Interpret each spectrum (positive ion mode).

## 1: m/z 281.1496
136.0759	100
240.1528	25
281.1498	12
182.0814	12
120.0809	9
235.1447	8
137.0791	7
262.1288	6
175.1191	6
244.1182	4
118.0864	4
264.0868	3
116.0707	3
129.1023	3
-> Tentative: Tyrosyl-Valine (C14H20N2O4, [M+H]+), CC(C)C(NC(=O)C(N)Cc1ccc(O)cc1)C(=O)O, or a close isomer. Observed at 0.7 min.
Peak formulas, by exact mass: 116.0707 C5H10NO2+ | 118.0864 C5H12NO2+ | 136.0759 C8H10NO+ | 235.1447 C13H19N2O2+ | 281.1498 precursor

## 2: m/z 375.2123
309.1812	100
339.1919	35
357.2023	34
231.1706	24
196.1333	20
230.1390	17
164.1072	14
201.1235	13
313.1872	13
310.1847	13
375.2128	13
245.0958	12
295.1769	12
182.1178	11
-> Likely formula C17H30N2O7 ([M+H]+, ion C17H31N2O7+). Confidence 0.78. Observed at 0.7 min.
Peak formulas, by exact mass: 164.1072 C10H14NO+ | 182.1178 C10H16NO2+ | 196.1333 C11H18NO2+ | 201.1235 C9H17N2O3+ | 230.1390 C11H20NO4+ | 231.1706 C11H23N2O3+ | 295.1769 C16H25NO4+• | 309.1812 C16H25N2O4+ | 339.1919 C17H27N2O5+ | 357.2023 C17H29N2O6+ | 375.2128 precursor

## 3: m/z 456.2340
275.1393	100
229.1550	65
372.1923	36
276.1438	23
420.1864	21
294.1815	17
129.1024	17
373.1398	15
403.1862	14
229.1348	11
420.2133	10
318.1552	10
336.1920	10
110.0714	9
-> Likely formula C21H33N3O8 ([M+H]+, ion C21H34N3O8+). Likely class: Carboxylic acids and derivatives. Confidence 0.96. Observed at 0.8 min.
Peak formulas, by exact mass: 110.0714 C5H8N3+ | 229.1550 C11H21N2O3+ | 275.1393 C15H19N2O3+ | 294.1815 C15H24N3O3+ | 318.1552 C14H24NO7+ | 336.1920 C17H26N3O4+ | 372.1923 C20H26N3O4+ | 403.1862 C21H27N2O6+ | 420.2133 C21H30N3O6+

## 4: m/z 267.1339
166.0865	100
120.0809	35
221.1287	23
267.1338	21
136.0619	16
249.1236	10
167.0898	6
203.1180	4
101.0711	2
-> The ion is C13H19N2O4+. Confidence 1.00. Observed at 0.9 min.
Peak formulas, by exact mass: 166.0865 C9H12NO2+ | 203.1180 C12H15N2O+ | 221.1287 C12H17N2O2+ | 249.1236 C13H17N2O3+ | 267.1338 precursor

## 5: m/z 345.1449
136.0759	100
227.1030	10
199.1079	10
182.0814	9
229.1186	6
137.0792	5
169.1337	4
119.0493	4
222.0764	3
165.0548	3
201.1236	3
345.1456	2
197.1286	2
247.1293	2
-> The ion is C18H21N2O5+. Likely class: Carboxylic acids and derivatives. Confidence 1.00. Observed at 1.0 min.
Peak formulas, by exact mass: 119.0493 C8H7O+ | 136.0759 C8H10NO+ | 182.0814 C9H12NO3+ | 199.1079 C9H15N2O3+ | 227.1030 C10H15N2O4+ | 229.1186 C10H17N2O4+ | 345.1456 precursor

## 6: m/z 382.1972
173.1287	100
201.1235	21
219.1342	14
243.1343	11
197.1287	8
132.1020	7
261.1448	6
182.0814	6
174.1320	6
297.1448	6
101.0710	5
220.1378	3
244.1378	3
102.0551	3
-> Likely formula C18H27N3O6 ([M+H]+, ion C18H28N3O6+). Confidence 0.91. Observed at 1.0 min.
Peak formulas, by exact mass: 101.0710 C4H9N2O+ | 132.1020 C6H14NO2+ | 173.1287 C8H17N2O2+ | 182.0814 C9H12NO3+ | 197.1287 C10H17N2O2+ | 201.1235 C9H17N2O3+ | 219.1342 C9H19N2O4+ | 243.1343 C11H19N2O4+ | 261.1448 C11H21N2O5+ | 297.1448 C14H21N2O5+

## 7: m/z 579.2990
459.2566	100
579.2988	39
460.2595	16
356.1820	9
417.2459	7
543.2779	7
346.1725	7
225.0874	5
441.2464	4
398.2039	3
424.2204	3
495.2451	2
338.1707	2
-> Unassigned. Observed at 1.0 min.

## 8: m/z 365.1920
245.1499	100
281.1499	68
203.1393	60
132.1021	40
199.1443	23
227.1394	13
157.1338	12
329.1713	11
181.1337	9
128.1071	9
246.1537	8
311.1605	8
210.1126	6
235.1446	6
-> Likely formula C15H28N2O8 ([M+H]+, ion C15H29N2O8+). Confidence 0.90. Observed at 1.2 min.
Peak formulas, by exact mass: 128.1071 C7H14NO+ | 132.1021 C6H14NO2+ | 157.1338 C8H17N2O+ | 181.1337 C10H17N2O+ | 199.1443 C10H19N2O2+ | 203.1393 C9H19N2O3+ | 227.1394 C11H19N2O3+ | 235.1446 C13H19N2O2+ | 245.1499 C11H21N2O4+ | 281.1499 C14H21N2O4+ | 311.1605 C15H23N2O5+ | 329.1713 C15H25N2O6+

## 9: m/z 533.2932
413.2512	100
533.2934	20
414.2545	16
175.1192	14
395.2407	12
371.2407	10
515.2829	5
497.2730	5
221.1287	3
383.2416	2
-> Not annotated. Observed at 1.2 min.

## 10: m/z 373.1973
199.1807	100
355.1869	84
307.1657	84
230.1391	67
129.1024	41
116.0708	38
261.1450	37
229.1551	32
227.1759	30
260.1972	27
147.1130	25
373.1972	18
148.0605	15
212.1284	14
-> The ion is C17H29N2O7+. Likely class: Carboxylic acids and derivatives. Confidence 0.97. Observed at 1.4 min.
Peak formulas, by exact mass: 116.0708 C5H10NO2+ | 147.1130 C6H15N2O2+ | 148.0605 C5H10NO4+ | 199.1807 C11H23N2O+ | 212.1284 C11H18NO3+ | 227.1759 C12H23N2O2+ | 229.1551 C11H21N2O3+ | 230.1391 C11H20NO4+ | 261.1450 C11H21N2O5+ | 307.1657 C16H23N2O4+ | 355.1869 C17H27N2O6+ | 373.1972 precursor

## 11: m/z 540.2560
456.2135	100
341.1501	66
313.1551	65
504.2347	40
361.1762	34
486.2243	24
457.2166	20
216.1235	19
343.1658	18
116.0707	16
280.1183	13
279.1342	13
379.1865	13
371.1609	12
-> Likely formula C25H37N3O10 ([M+H]+, ion C25H38N3O10+). Likely class: Carboxylic acids and derivatives. Confidence 0.91. Observed at 1.6 min.
Peak formulas, by exact mass: 116.0707 C5H10NO2+ | 216.1235 C10H18NO4+ | 279.1342 C14H19N2O4+ | 280.1183 C14H18NO5+ | 313.1551 C18H21N2O3+ | 343.1658 C19H23N2O4+ | 361.1762 C19H25N2O5+ | 379.1865 C19H27N2O6+ | 456.2135 C24H30N3O6+ | 486.2243 C25H32N3O7+ | 504.2347 C25H34N3O8+

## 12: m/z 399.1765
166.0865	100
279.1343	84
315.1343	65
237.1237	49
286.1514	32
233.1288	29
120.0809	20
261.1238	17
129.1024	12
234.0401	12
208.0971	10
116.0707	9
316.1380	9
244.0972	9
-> Likely formula C18H26N2O8 ([M+H]+, ion C18H27N2O8+). Likely class: Carboxylic acids and derivatives. Confidence 0.99. Observed at 1.6 min.
Peak formulas, by exact mass: 116.0707 C5H10NO2+ | 166.0865 C9H12NO2+ | 208.0971 C11H14NO3+ | 233.1288 C13H17N2O2+ | 237.1237 C12H17N2O3+ | 261.1238 C14H17N2O3+ | 279.1343 C14H19N2O4+ | 315.1343 C17H19N2O4+

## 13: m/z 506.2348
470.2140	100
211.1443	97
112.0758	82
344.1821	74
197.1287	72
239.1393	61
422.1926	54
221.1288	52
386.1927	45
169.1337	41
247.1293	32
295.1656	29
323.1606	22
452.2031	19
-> Likely formula C21H35N3O11 ([M+H]+, ion C21H36N3O11+). Confidence 0.90. Observed at 1.7 min.
Peak formulas, by exact mass: 112.0758 C6H10NO+ | 169.1337 C9H17N2O+ | 197.1287 C10H17N2O2+ | 211.1443 C11H19N2O2+ | 221.1288 C12H17N2O2+ | 239.1393 C12H19N2O3+ | 247.1293 C10H19N2O5+ | 295.1656 C15H23N2O4+ | 323.1606 C16H23N2O5+ | 344.1821 C15H26N3O6+ | 386.1927 C17H28N3O7+ | 422.1926 C20H28N3O7+ | 452.2031 C21H30N3O8+ | 470.2140 C21H32N3O9+

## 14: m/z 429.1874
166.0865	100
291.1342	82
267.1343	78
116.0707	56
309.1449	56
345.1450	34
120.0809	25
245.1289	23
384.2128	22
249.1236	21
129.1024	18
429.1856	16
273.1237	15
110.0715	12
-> Likely formula C19H28N2O9 ([M+H]+, ion C19H29N2O9+). Confidence 0.93. Observed at 1.9 min.
Peak formulas, by exact mass: 116.0707 C5H10NO2+ | 166.0865 C9H12NO2+ | 245.1289 C14H17N2O2+ | 249.1236 C13H17N2O3+ | 267.1343 C13H19N2O4+ | 291.1342 C15H19N2O4+ | 309.1449 C15H21N2O5+ | 345.1450 C18H21N2O5+ | 429.1856 precursor

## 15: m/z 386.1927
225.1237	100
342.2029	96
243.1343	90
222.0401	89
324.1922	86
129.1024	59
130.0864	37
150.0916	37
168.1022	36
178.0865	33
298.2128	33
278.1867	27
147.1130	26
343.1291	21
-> Likely formula C17H27N3O7 ([M+H]+, ion C17H28N3O7+). Confidence 0.80. Observed at 2.0 min.
Peak formulas, by exact mass: 130.0864 C6H12NO2+ | 147.1130 C6H15N2O2+ | 150.0916 C9H12NO+ | 168.1022 C9H14NO2+ | 178.0865 C10H12NO2+ | 225.1237 C11H17N2O3+ | 243.1343 C11H19N2O4+ | 278.1867 C15H24N3O2+ | 298.2128 C15H28N3O3+ | 324.1922 C16H26N3O4+ | 342.2029 C16H28N3O5+

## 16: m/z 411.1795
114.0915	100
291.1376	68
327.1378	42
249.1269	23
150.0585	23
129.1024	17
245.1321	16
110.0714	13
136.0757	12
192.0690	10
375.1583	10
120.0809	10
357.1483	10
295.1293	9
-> The ion is C16H31N2O8S+. Confidence 0.91. Observed at 2.0 min.
Peak formulas, by exact mass: 114.0915 C6H12NO+ | 136.0757 C8H10NO+ | 150.0585 C5H12NO2S+ | 192.0690 C7H14NO3S+ | 245.1321 C11H21N2O2S+ | 249.1269 C10H21N2O3S+ | 291.1376 C12H23N2O4S+ | 295.1293 C14H19N2O5+ | 327.1378 C15H23N2O4S+ | 357.1483 C16H25N2O5S+ | 375.1583 C16H27N2O6S+

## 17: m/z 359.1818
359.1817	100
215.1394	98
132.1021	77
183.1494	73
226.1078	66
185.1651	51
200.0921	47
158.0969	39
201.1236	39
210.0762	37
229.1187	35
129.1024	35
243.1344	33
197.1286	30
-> Likely formula C16H26N2O7 ([M+H]+, ion C16H27N2O7+). Likely class: Carboxylic acids and derivatives. Confidence 0.99. Observed at 2.1 min.
Peak formulas, by exact mass: 132.1021 C6H14NO2+ | 158.0969 C11H12N+ | 183.1494 C10H19N2O+ | 185.1651 C10H21N2O+ | 197.1286 C10H17N2O2+ | 200.0921 C9H14NO4+ | 201.1236 C9H17N2O3+ | 210.0762 C10H12NO4+ | 215.1394 C10H19N2O3+ | 226.1078 C11H16NO4+ | 229.1187 C10H17N2O4+ | 243.1344 C11H19N2O4+ | 359.1817 precursor

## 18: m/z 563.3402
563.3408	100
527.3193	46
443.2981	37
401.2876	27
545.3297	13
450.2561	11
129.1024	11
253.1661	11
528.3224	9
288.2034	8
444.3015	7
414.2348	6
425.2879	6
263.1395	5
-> Likely formula C24H46N6O9 ([M+H]+, ion C24H47N6O9+). Confidence 0.87. Observed at 2.1 min.
Peak formulas, by exact mass: 253.1661 C12H21N4O2+ | 263.1395 C14H19N2O3+ | 288.2034 C12H26N5O3+ | 401.2876 C18H37N6O4+ | 414.2348 C18H32N5O6+ | 425.2879 C20H37N6O4+ | 450.2561 C18H36N5O8+ | 527.3193 C24H43N6O7+ | 545.3297 C24H45N6O8+ | 563.3408 precursor

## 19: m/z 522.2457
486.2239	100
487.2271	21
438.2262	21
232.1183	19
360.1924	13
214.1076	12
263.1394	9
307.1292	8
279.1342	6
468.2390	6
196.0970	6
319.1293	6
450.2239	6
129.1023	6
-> Likely formula C25H35N3O9 ([M+H]+, ion C25H36N3O9+). Confidence 0.93. Observed at 2.2 min.
Peak formulas, by exact mass: 196.0970 C10H14NO3+ | 214.1076 C10H16NO4+ | 232.1183 C10H18NO5+ | 263.1394 C14H19N2O3+ | 279.1342 C14H19N2O4+ | 307.1292 C15H19N2O5+ | 319.1293 C16H19N2O5+ | 360.1924 C19H26N3O4+ | 438.2262 C23H34O8+• | 450.2239 C22H32N3O7+ | 486.2239 C25H32N3O7+

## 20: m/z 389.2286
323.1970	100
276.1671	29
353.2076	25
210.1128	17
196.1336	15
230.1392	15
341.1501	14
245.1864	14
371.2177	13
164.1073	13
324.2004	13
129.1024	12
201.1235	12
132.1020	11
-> Likely formula C18H32N2O7 ([M+H]+, ion C18H33N2O7+). Confidence 0.90. Observed at 2.2 min.
Structure candidates for C18H32N2O7 [M+H]+, most likely first: COC(C(=O)NC1CCC(O)CN=C1O)C(O)C(O)C(O)C=CC(C)(C)C, p=15% | not listed, p=85%
Peak formulas, by exact mass: 132.1020 C6H14NO2+ | 164.1073 C10H14NO+ | 196.1336 C11H18NO2+ | 201.1235 C9H17N2O3+ | 210.1128 C11H16NO3+ | 230.1392 C11H20NO4+ | 245.1864 C12H25N2O3+ | 323.1970 C17H27N2O4+ | 353.2076 C18H29N2O5+ | 371.2177 C18H31N2O6+

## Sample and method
Sample origin: Filimonas sp. YR581
Acquired on: Q Exactive
Preparation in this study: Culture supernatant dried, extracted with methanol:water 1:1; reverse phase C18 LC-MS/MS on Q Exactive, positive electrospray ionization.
Extract: methanol-water (1:1)
Material: culture supernatant
Medium: R2A
Strain: Filimonas sp. YR581
Method: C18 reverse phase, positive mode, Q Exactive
Dataset: Populus trees 153 microbial isolates
MassIVE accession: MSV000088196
